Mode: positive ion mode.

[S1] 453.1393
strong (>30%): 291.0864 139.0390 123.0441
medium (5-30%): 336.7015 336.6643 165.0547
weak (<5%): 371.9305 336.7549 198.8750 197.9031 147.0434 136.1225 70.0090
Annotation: Likely formula C21H24O11 ([M+H]+, ion C21H25O11+). Likely class: Flavonoids. (p = 0.96). Eluted at 3.0 min.
Chance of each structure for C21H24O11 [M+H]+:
50% Catechin 7-O-glucopyranoside, OCC1OC(Oc2cc(O)c3c(c2)OC(c2ccc(O)c(O)c2)C(O)C3)C(O)C(O)C1O
17% Catechin-5-O-glucoside, OCC1OC(Oc2cc(O)cc3c2CC(O)C(c2ccc(O)c(O)c2)O3)C(O)C(O)C1O
7% Catechin 4'-O-glucopyranoside, OCC1OC(Oc2ccc(C3Oc4cc(O)cc(O)c4CC3O)cc2O)C(O)C(O)C1O
5% Catechin 3'-glucoside, OCC1OC(Oc2cc(C3Oc4cc(O)cc(O)c4CC3O)ccc2O)C(O)C(O)C1O
21% something else

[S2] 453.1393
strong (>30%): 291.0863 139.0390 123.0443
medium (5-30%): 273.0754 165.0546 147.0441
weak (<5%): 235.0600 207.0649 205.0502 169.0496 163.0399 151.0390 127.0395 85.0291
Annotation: Fragments: 291.0863 C15H15O6+, 273.0754 C15H13O5+, 165.0546 C9H9O3+, 147.0441 C9H7O2+, 139.0390 C7H7O3+, 123.0443 C7H7O2+. Likely formula C21H24O11 ([M+H]+, ion C21H25O11+). (p = 0.98). Eluted at 3.3 min.
Chance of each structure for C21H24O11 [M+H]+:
50% Catechin 7-O-glucopyranoside, OCC1OC(Oc2cc(O)c3c(c2)OC(c2ccc(O)c(O)c2)C(O)C3)C(O)C(O)C1O
17% Catechin-5-O-glucoside, OCC1OC(Oc2cc(O)cc3c2CC(O)C(c2ccc(O)c(O)c2)O3)C(O)C(O)C1O
7% Catechin 4'-O-glucopyranoside, OCC1OC(Oc2ccc(C3Oc4cc(O)cc(O)c4CC3O)cc2O)C(O)C(O)C1O
5% Catechin 3'-glucoside, OCC1OC(Oc2cc(C3Oc4cc(O)cc(O)c4CC3O)ccc2O)C(O)C(O)C1O
21% something else

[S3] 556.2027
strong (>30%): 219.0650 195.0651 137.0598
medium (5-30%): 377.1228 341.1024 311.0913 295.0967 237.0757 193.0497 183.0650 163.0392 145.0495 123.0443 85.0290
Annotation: Fragment formulas: 219.0650 C12H11O4+, 195.0651 C10H11O4+. Likely formula C25H30O13 ([M+NH4]+, ion C25H34NO13+). Likely class: Lignan glycosides. (p = 1.00). Eluted at 3.7 min.

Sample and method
Organism: Sequoiadendron giganteum
Acquired on: Orbitrap Fusion
Study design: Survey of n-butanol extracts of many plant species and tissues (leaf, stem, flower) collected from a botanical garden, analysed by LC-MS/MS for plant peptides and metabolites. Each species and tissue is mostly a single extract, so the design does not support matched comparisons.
Setting: botanical garden, adult live plants
Material: leaf
Data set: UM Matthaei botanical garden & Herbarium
